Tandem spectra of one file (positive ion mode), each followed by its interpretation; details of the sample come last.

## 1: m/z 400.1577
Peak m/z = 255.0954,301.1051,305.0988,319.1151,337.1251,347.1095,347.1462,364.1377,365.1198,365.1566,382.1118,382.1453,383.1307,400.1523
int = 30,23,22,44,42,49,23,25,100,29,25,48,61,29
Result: Ion formula C18H26NO9+; adduct and structure open. (p = 1.00). Retention time: 2.9 min.
Peaks:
  301.1051: C17H17O5+ loss of CH9NO4
  305.0988: C16H17O6+ loss of C2H9NO3
  319.1151: C17H19O6+ loss of CH7NO3
  337.1251: C17H21O7+ loss of CH5NO2
  347.1095: C18H19O7+ loss of 2 H2O + NH3
  365.1198: C18H21O8+ loss of H2O + NH3
  382.1453: C18H24NO8+ loss of H2O
  383.1307: C18H23O9+ loss of NH3
  400.1523: precursor

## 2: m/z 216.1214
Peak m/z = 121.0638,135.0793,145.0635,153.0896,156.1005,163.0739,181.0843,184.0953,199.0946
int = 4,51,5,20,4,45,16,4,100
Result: Ion formula C10H18NO4+; adduct and structure open. (p = 1.00). Retention time: 3.0 min.
Peaks:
  121.0638: C8H9O+ loss of C2H9NO3
  135.0793: C9H11O+ loss of CH7NO3
  145.0635: C10H9O+ loss of H9NO3
  153.0896: C9H13O2+ loss of CH5NO2
  156.1005: C8H14NO2+ loss of C2H4O2
  163.0739: C10H11O2+ loss of 2 H2O + NH3
  181.0843: C10H13O3+ loss of H2O + NH3
  199.0946: C10H15O4+ loss of NH3

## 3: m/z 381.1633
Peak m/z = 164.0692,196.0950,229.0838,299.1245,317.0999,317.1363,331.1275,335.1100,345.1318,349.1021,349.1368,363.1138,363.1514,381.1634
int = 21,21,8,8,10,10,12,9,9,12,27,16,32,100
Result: C18H25N2O7+; most likely C18H24N2O7 as [M+H]+. No structure assigned. (p = 0.84). Retention time: 2.9 min.
Peaks:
  164.0692: C9H10NO2+
  196.0950: C10H14NO3+ loss of C8H11NO4
  229.0838: C14H13O3+ loss of C4H12N2O4
  317.0999: C17H17O6+ loss of CH8N2O
  335.1100: C17H19O7+ loss of CH6N2
  349.1368: C17H21N2O6+ loss of CH4O
  363.1514: C18H23N2O6+ loss of H2O
  381.1634: precursor

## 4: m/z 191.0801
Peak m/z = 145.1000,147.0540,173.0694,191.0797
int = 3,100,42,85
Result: Ion formula C10H11N2O2+; adduct and structure open. (p = 1.00). Retention time: 2.9 min.
Peaks:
  147.0540: C8H7N2O+ loss of C2H4O
  173.0694: C10H9N2O+ loss of H2O
  191.0797: precursor

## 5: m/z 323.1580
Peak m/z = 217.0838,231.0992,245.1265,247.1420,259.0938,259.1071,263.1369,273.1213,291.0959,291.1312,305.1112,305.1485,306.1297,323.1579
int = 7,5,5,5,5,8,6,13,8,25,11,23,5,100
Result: Ion formula C16H23N2O5+; adduct and structure open. (p = 0.99). Retention time: 3.0 min.
Peaks:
  217.0838: C13H13O3+ loss of C3H10N2O2
  231.0992: C14H15O3+ loss of C2H8N2O2
  245.1265: C14H17N2O2+ loss of C2H6O3
  247.1420: C14H19N2O2+ loss of C2H4O3
  259.0938: C15H15O4+ loss of CH8N2O
  263.1369: C14H19N2O3+ loss of C2H4O2
  273.1213: C15H17N2O3+ loss of CH6O2
  291.1312: C15H19N2O4+ loss of CH4O
  323.1579: precursor

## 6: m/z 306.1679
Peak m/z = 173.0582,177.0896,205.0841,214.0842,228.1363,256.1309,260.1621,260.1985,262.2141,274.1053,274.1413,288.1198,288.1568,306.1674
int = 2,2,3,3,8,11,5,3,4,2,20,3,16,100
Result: C17H24NO4+; most likely C17H23NO4 as [M+H]+. No structure assigned. (p = 0.88). Retention time: 3.0 min.
Structure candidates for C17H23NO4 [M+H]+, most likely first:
  COC1CC=C2CCN3CCCC4(O)COC(=O)C=C4C23C1 21%
  COC1CC=C2CCN3CCCC4(CO)OC(=O)C=C4C23C1 6%
  CCC1=CC2CC3(OC(=O)C=C13)C1CCC(C(OC)OC)N21 4%
  COC(=O)CCC1CC2=CC(=O)OC23CC1N1CCCCC13 (in silico) 3%
  not listed 66%
Peaks:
  173.0582: C11H9O2+ loss of C6H15NO2
  177.0896: C11H13O2+ loss of C6H11NO2
  205.0841: C12H13O3+ loss of C5H11NO
  228.1363: C15H18NO+ loss of C2H6O3
  256.1309: C16H18NO2+ loss of CH6O2
  260.1621: C16H22NO2+ loss of CH2O2
  274.1413: C16H20NO3+ loss of CH4O
  288.1568: C17H22NO3+ loss of H2O
  306.1674: precursor

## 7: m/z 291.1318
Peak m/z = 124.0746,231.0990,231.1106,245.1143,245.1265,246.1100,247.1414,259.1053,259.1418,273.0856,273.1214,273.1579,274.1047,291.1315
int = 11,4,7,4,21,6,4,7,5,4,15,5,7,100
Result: Ion formula C15H19N2O4+; adduct and structure open. (p = 1.00). Retention time: 3.1 min.
Peaks:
  124.0746: C7H10NO+ loss of C8H9NO3
  231.0990: C14H15O3+ loss of CH4N2O
  231.1106: C13H15N2O2+ loss of C2H4O2
  245.1265: C14H17N2O2+ loss of CH2O2
  246.1100: C14H16NO3+ loss of CH3NO
  247.1414: C14H19N2O2+ loss of CO2
  259.1053: C14H15N2O3+ loss of CH4O
  273.1214: C15H17N2O3+ loss of H2O
  274.1047: C15H16NO4+ loss of NH3
  291.1315: precursor

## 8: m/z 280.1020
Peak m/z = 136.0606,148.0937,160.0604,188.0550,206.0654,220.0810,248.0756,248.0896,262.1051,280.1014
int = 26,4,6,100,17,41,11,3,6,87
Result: C11H14N5O4+; most likely C11H13N5O4 as [M+H]+. No structure assigned. Class: Carboxylic acids and derivatives. (p = 0.97). Retention time: 2.6 min.
Structure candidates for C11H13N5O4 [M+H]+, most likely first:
  COC(=O)CC(Nc1ncnc2nc[nH]c12)C(=O)OC (in silico) 17%
  not listed 83%
Peaks:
  136.0606: C5H6N5+ loss of C6H8O4
  160.0604: C7H6N5+ loss of C4H8O4
  188.0550: C8H6N5O+ loss of C3H8O3
  206.0654: C8H8N5O2+ loss of C3H6O2
  220.0810: C9H10N5O2+ loss of C2H4O2
  248.0756: C10H10N5O3+ loss of CH4O
  280.1014: precursor

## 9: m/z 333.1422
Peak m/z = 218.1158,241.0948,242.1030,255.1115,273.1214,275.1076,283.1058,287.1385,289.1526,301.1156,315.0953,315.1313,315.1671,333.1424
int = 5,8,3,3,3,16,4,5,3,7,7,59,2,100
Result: C17H21N2O5+; most likely C17H20N2O5 as [M+H]+. No structure assigned. (p = 0.87). Retention time: 2.4 min.
Peaks:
  218.1158: C13H16NO2+ loss of C4H5NO3
  241.0948: C14H13N2O2+ loss of C3H8O3
  255.1115: C15H15N2O2+ loss of C2H6O3
  273.1214: C15H17N2O3+ loss of C2H4O2
  283.1058: C16H15N2O3+ loss of CH6O2
  289.1526: C16H21N2O3+ loss of CO2
  301.1156: C16H17N2O4+ loss of CH4O
  315.1313: C17H19N2O4+ loss of H2O
  333.1424: precursor

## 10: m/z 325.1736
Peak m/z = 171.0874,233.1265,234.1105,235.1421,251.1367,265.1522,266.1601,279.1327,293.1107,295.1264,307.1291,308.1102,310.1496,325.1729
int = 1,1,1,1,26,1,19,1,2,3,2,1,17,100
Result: C16H25N2O5+; most likely C16H24N2O5 as [M+H]+. No structure assigned. (p = 0.85). Retention time: 2.9 min.
Structure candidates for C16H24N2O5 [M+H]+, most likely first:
  COC1=C(NC2=CCCCC2)CC(O)(CO)CC1=NCC(=O)O (in silico) 15%
  not listed 85%
Peaks:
  233.1265: C13H17N2O2+ loss of C3H8O3
  234.1105: C13H16NO3+ loss of C3H9NO2
  235.1421: C13H19N2O2+ loss of C3H6O3
  251.1367: C13H19N2O3+ loss of C3H6O2
  265.1522: C14H21N2O3+ loss of C2H4O2
  266.1601: C14H22N2O3+•
  295.1264: C14H19N2O5+ loss of C2H6
  310.1496: C15H22N2O5+•
  325.1729: precursor

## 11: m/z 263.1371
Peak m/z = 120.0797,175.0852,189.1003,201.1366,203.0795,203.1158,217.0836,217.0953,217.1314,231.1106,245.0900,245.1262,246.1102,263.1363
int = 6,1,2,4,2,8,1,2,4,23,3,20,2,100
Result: Ion formula C14H19N2O3+; adduct and structure open. (p = 1.00). Retention time: 2.5 min.
Peaks:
  120.0797: C8H10N+ loss of C6H9NO3
  175.0852: C10H11N2O+ loss of C4H8O2
  189.1003: C11H13N2O+ loss of C3H6O2
  201.1366: C13H17N2+ loss of CH2O3
  203.0795: C11H11N2O2+ loss of C3H8O
  203.1158: C12H15N2O+ loss of C2H4O2
  217.0836: C13H13O3+ loss of CH6N2
  217.0953: C12H13N2O2+ loss of C2H6O
  217.1314: C13H17N2O+ loss of CH2O2
  231.1106: C13H15N2O2+ loss of CH4O
  245.1262: C14H17N2O2+ loss of H2O
  246.1102: C14H16NO3+ loss of NH3
  263.1363: precursor

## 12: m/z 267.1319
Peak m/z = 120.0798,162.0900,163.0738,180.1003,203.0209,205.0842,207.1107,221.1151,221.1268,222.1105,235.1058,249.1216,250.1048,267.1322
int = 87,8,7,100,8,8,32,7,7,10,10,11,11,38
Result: C13H19N2O4+; most likely C13H18N2O4 as [M+H]+. No structure assigned. Class: Carboxylic acids and derivatives. (p = 0.92). Retention time: 3.1 min.
Structure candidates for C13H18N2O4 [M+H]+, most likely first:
  COC(=O)C(Cc1ccccc1)NC(=O)C(N)CO (in silico) 19%
  COC(=O)C(Cc1ccccc1)NC(=O)C(O)CN 4%
  not listed 77%
Peaks:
  120.0798: C8H10N+ loss of C5H9NO4
  162.0900: C10H12NO+ loss of C3H7NO3
  163.0738: C10H11O2+ loss of C3H8N2O2
  180.1003: C10H14NO2+ loss of C3H5NO2
  205.0842: C12H13O3+ loss of CH6N2O
  207.1107: C11H15N2O2+ loss of C2H4O2
  221.1268: C12H17N2O2+ loss of CH2O2
  222.1105: C12H16NO3+ loss of CH3NO
  235.1058: C12H15N2O3+ loss of CH4O
  249.1216: C13H17N2O3+ loss of H2O
  250.1048: C13H16NO4+ loss of NH3
  267.1322: precursor

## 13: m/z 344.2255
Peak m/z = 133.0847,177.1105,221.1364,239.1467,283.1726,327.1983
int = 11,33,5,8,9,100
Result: [M+NH4]+ of C14H30O8: heptaethylene glycol, OCCOCCOCCOCCOCCOCCOCCO. Class: Organooxygen compounds. (p = 0.94). Retention time: 2.5 min.
Structure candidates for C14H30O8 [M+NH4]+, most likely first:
  heptaethylene glycol, OCCOCCOCCOCCOCCOCCOCCO 94%
  not listed 6%
Peaks:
  133.0847: C6H13O3+ (piece *CCOCCOCCO)
  177.1105: C8H17O4+ (piece *CCOCCOCCOCCO)
  239.1467: C10H23O6+ (piece *OCCOCCOCCOCCOCCO)
  283.1726: C12H27O7+ (piece *OCCOCCOCCOCCOCCOCCO)
  327.1983: C14H31O8+ loss of NH3

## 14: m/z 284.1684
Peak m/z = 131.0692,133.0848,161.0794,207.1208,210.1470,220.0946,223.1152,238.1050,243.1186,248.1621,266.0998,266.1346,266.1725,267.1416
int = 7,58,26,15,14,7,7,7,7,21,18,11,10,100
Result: C11H26NO7+; most likely C11H22O7 as [M+NH4]+. No structure assigned. (p = 0.90). Retention time: 2.7 min.
Peaks:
  131.0692: C6H11O3+ loss of C5H15NO4
  133.0848: C6H13O3+ loss of C5H13NO4
  207.1208: C9H19O5+ loss of C2H7NO2
  223.1152: C9H19O6+ loss of C2H7NO
  267.1416: C11H23O7+ loss of NH3

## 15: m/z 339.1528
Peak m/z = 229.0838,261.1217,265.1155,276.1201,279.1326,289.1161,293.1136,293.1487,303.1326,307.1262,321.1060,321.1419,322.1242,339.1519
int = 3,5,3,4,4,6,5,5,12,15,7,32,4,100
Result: Ion formula C16H23N2O6+; adduct and structure open. (p = 0.94). Retention time: 2.4 min.
Structure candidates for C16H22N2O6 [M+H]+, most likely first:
  Pyriferine b, C=C1CCC(OC)C(=O)C1=C(O)C1(C)NC(=O)CCC(N)C(=O)O1 13%
  not listed 87%
Peaks:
  229.0838: C14H13O3+ loss of C2H10N2O3
  261.1217: C14H17N2O3+ loss of C2H6O3
  265.1155: C13H17N2O4+ loss of C3H6O2
  276.1201: C15H18NO4+ loss of CH5NO2
  289.1161: C15H17N2O4+ loss of CH6O2
  307.1262: C15H19N2O5+ loss of CH4O
  321.1419: C16H21N2O5+ loss of H2O
  339.1519: precursor

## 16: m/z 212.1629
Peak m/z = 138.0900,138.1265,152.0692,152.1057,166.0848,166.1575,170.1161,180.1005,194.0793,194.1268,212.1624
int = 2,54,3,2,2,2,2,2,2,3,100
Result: Ion formula C12H22NO2+; adduct and structure open. (p = 1.00). Retention time: 2.4 min.
Peaks:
  138.1265: C9H16N+ loss of C3H6O2
  212.1624: precursor

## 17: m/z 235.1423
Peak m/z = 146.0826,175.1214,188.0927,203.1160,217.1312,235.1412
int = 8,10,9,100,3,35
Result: C13H19N2O2+; most likely C13H18N2O2 as [M+H]+. No structure assigned. (p = 0.73). Retention time: 2.9 min.
Peaks:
  175.1214: C11H15N2+ loss of C2H4O2
  203.1160: C12H15N2O+ loss of CH4O
  235.1412: precursor

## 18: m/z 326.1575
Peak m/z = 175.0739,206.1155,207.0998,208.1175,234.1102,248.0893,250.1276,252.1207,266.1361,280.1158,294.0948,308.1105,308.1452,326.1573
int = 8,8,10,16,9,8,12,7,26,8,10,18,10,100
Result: Ion formula C16H24NO6+; adduct and structure open. (p = 0.97). Retention time: 3.0 min.
Peaks:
  175.0739: C11H11O2+ loss of C5H13NO4
  206.1155: C12H16NO2+ loss of C4H8O4
  207.0998: C12H15O3+ loss of C4H9NO3
  234.1102: C13H16NO3+ loss of C3H8O3
  248.0893: C13H14NO4+ loss of C3H10O2
  252.1207: C13H18NO4+ loss of C3H6O2
  266.1361: C14H20NO4+ loss of C2H4O2
  280.1158: C14H18NO5+ loss of C2H6O
  326.1573: precursor

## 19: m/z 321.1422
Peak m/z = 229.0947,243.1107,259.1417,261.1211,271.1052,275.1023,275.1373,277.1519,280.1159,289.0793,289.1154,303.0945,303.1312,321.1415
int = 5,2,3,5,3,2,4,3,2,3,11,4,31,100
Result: Ion formula C16H21N2O5+; adduct and structure open. (p = 0.99). Retention time: 2.5 min.
Peaks:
  229.0947: C13H13N2O2+ loss of C3H8O3
  243.1107: C14H15N2O2+ loss of C2H6O3
  259.1417: C15H19N2O2+ loss of CH2O3
  261.1211: C14H17N2O3+ loss of C2H4O2
  271.1052: C15H15N2O3+ loss of CH6O2
  275.1373: C15H19N2O3+ loss of CH2O2
  277.1519: C15H21N2O3+ loss of CO2
  280.1159: C14H18NO5+ loss of C2H3N
  289.1154: C15H17N2O4+ loss of CH4O
  303.1312: C16H19N2O4+ loss of H2O
  321.1415: precursor

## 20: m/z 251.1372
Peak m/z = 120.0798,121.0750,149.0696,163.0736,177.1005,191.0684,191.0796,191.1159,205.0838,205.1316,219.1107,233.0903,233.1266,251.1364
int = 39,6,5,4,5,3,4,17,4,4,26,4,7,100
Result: Ion formula C13H19N2O3+; adduct and structure open. Class: Carboxylic acids and derivatives. (p = 1.00). Retention time: 2.9 min.
Peaks:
  120.0798: C8H10N+ loss of C5H9NO3
  121.0750: C7H9N2+ loss of C6H10O3
  149.0696: C8H9N2O+ loss of C5H10O2
  163.0736: C10H11O2+ loss of C3H8N2O
  177.1005: C10H13N2O+ loss of C3H6O2
  191.0684: C11H11O3+ loss of C2H8N2
  191.0796: C10H11N2O2+ loss of C3H8O
  191.1159: C11H15N2O+ loss of C2H4O2
  205.0838: C12H13O3+ loss of CH6N2
  205.1316: C12H17N2O+ loss of CH2O2
  219.1107: C12H15N2O2+ loss of CH4O
  233.1266: C13H17N2O2+ loss of H2O
  251.1364: precursor

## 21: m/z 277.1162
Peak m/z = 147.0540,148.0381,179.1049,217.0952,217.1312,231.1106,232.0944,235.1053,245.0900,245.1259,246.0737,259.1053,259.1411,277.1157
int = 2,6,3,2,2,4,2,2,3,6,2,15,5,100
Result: Ion formula C14H17N2O4+; adduct and structure open. (p = 0.99). Retention time: 2.4 min.
Peaks:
  147.0540: C8H7N2O+ loss of C6H10O3
  148.0381: C8H6NO2+ loss of C6H11NO2
  179.1049: C11H15O2+ loss of C3H2N2O2
  217.0952: C12H13N2O2+ loss of C2H4O2
  231.1106: C13H15N2O2+ loss of CH2O2
  232.0944: C13H14NO3+ loss of CH3NO
  235.1053: C12H15N2O3+ loss of C2H2O
  245.0900: C13H13N2O3+ loss of CH4O
  246.0737: C13H12NO4+ loss of CH5N
  259.1053: C14H15N2O3+ loss of H2O
  277.1157: precursor

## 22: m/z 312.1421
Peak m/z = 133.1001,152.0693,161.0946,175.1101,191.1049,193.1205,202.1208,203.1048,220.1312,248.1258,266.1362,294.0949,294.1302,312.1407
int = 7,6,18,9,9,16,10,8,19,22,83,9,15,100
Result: C15H21NO6, [M+H]+: 3-Pyrrolidineacetic acid, 2-carboxy-4-[(1Z,3E,5R)-5-carboxy-1-methyl-1,3-hexadien-1-yl]-, (2S,3S,4S)- or an isomer (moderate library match). CC(=CC=CC(C)C(=O)O)C1CNC(C(=O)O)C1CC(=O)O. Compound class: Organic acids and derivatives / Carboxylic acids and derivatives. Retention time: 2.7 min.
Peaks:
  133.1001: C10H13+ loss of C5H9NO6
  152.0693: C8H10NO2+ loss of C7H12O4
  161.0946: C11H13O+ loss of C4H9NO5
  175.1101: C12H15O+ loss of C3H7NO5
  191.1049: C12H15O2+ loss of C3H7NO4
  193.1205: C12H17O2+ loss of C3H5NO4
  202.1208: C13H16NO+ loss of C2H6O5
  203.1048: C13H15O2+ loss of C2H7NO4
  220.1312: C13H18NO2+ loss of C2H4O4
  248.1258: C14H18NO3+ loss of CH2O2 + H2O
  266.1362: C14H20NO4+ loss of CH2O2
  294.1302: C15H20NO5+ loss of H2O
  312.1407: precursor

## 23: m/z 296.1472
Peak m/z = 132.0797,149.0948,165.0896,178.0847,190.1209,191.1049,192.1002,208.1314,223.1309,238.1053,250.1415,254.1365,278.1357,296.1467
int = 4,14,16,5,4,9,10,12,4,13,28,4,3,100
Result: C15H22NO5+; most likely C15H21NO5 as [M+H]+. No structure assigned. (p = 0.88). Retention time: 2.6 min.
Peaks:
  132.0797: C9H10N+ loss of C6H12O5
  149.0948: C10H13O+ loss of C5H9NO4
  165.0896: C10H13O2+ loss of C5H9NO3
  178.0847: C10H12NO2+ loss of C5H10O3
  190.1209: C12H16NO+ loss of C3H6O4
  191.1049: C12H15O2+ loss of C3H7NO3
  192.1002: C11H14NO2+ loss of C4H8O3
  208.1314: C12H18NO2+ loss of C3H4O3
  223.1309: C13H19O3+ loss of C2H3NO2
  238.1053: C12H16NO4+ loss of C3H6O
  250.1415: C14H20NO3+ loss of CH2O2
  254.1365: C13H20NO4+ loss of C2H2O
  278.1357: C15H20NO4+ loss of H2O
  296.1467: precursor

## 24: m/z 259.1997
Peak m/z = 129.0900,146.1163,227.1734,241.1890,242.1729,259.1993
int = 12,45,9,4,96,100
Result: C13H27N2O3+; most likely C13H26N2O3 as [M+H]+. No structure assigned. Class: Fatty Acyls. (p = 0.99). Retention time: 2.8 min.
Structure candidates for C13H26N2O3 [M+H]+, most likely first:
  methyl 6-(6-aminohexanoylamino)hexanoate, COC(=O)CCCCCNC(=O)CCCCCN (in silico) 21%
  not listed 79%
Peaks:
  129.0900: C7H13O2+ loss of C6H14N2O
  146.1163: C7H16NO2+ loss of C6H11NO
  227.1734: C12H23N2O2+ loss of CH4O
  241.1890: C13H25N2O2+ loss of H2O
  242.1729: C13H24NO3+ loss of NH3
  259.1993: precursor

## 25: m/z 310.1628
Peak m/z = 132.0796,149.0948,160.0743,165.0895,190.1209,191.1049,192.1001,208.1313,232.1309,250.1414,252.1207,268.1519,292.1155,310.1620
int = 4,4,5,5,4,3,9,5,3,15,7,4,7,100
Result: Ion formula C16H24NO5+; adduct and structure open. (p = 0.99). Retention time: 2.6 min.
Peaks:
  132.0796: C9H10N+ loss of C7H14O5
  149.0948: C10H13O+ loss of C6H11NO4
  160.0743: C10H10NO+ loss of C6H14O4
  165.0895: C10H13O2+ loss of C6H11NO3
  190.1209: C12H16NO+ loss of C4H8O4
  191.1049: C12H15O2+ loss of C4H9NO3
  192.1001: C11H14NO2+ loss of C5H10O3
  208.1313: C12H18NO2+ loss of C4H6O3
  232.1309: C14H18NO2+ loss of C2H6O3
  250.1414: C14H20NO3+ loss of C2H4O2
  252.1207: C13H18NO4+ loss of C3H6O
  268.1519: C14H22NO4+ loss of C2H2O
  310.1620: precursor

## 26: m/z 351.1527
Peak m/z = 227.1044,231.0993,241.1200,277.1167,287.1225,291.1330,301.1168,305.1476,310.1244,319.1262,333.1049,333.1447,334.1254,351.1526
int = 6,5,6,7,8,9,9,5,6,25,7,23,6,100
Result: Ion formula C17H23N2O6+; adduct and structure open. (p = 1.00). Retention time: 3.0 min.
Peaks:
  227.1044: C15H15O2+ loss of C2H8N2O4
  231.0993: C14H15O3+ loss of C3H8N2O3
  241.1200: C16H17O2+ loss of CH6N2O4
  277.1167: C14H17N2O4+ loss of C3H6O2
  305.1476: C16H21N2O4+ loss of CH2O2
  319.1262: C16H19N2O5+ loss of CH4O
  334.1254: C17H20NO6+ loss of NH3
  351.1526: precursor

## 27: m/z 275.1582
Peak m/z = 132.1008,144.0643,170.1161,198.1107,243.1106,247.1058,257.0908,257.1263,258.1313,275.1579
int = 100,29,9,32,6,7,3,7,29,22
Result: C12H23N2O5+; most likely C12H22N2O5 as [M+H]+. No structure assigned. Class: Carboxylic acids and derivatives. (p = 0.97). Retention time: 2.8 min.
Peaks:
  132.1008: C6H14NO2+ loss of C6H9NO3
  144.0643: C6H10NO3+ loss of C6H13NO2
  170.1161: C9H16NO2+ loss of C3H7NO3
  198.1107: C10H16NO3+ loss of C2H7NO2
  258.1313: C12H20NO5+ loss of NH3
  275.1579: precursor

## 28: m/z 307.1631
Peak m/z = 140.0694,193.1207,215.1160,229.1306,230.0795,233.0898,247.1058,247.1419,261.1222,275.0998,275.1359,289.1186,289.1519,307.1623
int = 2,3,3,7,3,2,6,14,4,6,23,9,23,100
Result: C16H23N2O4+; most likely C16H22N2O4 as [M+H]+. No structure assigned. (p = 0.86). Retention time: 3.0 min.
Peaks:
  140.0694: C7H10NO2+ loss of C9H13NO2
  193.1207: C12H17O2+ loss of C4H6N2O2
  215.1160: C13H15N2O+ loss of C3H8O3
  229.1306: C14H17N2O+ loss of C2H6O3
  230.0795: C13H12NO3+ loss of C3H11NO
  233.0898: C12H13N2O3+ loss of C4H10O
  247.1058: C13H15N2O3+ loss of C3H8O
  247.1419: C14H19N2O2+ loss of C2H4O2
  275.1359: C15H19N2O3+ loss of CH4O
  289.1519: C16H21N2O3+ loss of H2O
  307.1623: precursor

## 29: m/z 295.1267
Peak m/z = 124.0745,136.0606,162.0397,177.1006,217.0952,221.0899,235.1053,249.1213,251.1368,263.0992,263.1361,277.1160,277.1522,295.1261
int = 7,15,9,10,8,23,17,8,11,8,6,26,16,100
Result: C14H19N2O5+; most likely C14H18N2O5 as [M+H]+. No structure assigned. (p = 0.86). Retention time: 2.5 min.
Peaks:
  124.0745: C7H10NO+ loss of C7H9NO4
  177.1006: C10H13N2O+ loss of C4H6O4
  217.0952: C12H13N2O2+ loss of C2H6O3
  221.0899: C11H13N2O3+ loss of C3H6O2
  235.1053: C12H15N2O3+ loss of C2H4O2
  249.1213: C13H17N2O3+ loss of CH2O2
  251.1368: C13H19N2O3+ loss of CO2
  277.1160: C14H17N2O4+ loss of H2O
  295.1261: precursor

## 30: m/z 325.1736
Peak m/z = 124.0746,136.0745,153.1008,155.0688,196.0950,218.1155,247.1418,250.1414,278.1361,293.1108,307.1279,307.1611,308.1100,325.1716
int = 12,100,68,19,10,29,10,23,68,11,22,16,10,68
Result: Ion formula C16H25N2O5+; adduct and structure open. (p = 0.98). Retention time: 2.4 min.
Peaks:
  124.0746: C7H10NO+
  136.0745: C8H10NO+ loss of C8H15NO4
  153.1008: C8H13N2O+ loss of C8H12O4
  155.0688: C8H11O3+ loss of C8H14N2O2
  196.0950: C10H14NO3+ loss of C6H11NO2
  218.1155: C13H16NO2+ loss of C3H9NO3
  247.1418: C14H19N2O2+ loss of C2H6O3
  250.1414: C14H20NO3+ loss of C2H5NO2
  278.1361: C15H20NO4+ loss of CH5NO
  325.1716: precursor

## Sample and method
Instrument: Orbitrap Fusion
Preparation in this study: Positive mode LC-MS/MS on an Orbitrap Fusion; MS2 acquisition.
Run details: method: positive mode, MS2, Orbitrap Fusion
Title: DOM Interlab-LCMS 2021 - lab20
Keywords: Marine DOM, algal extracts, interlab study
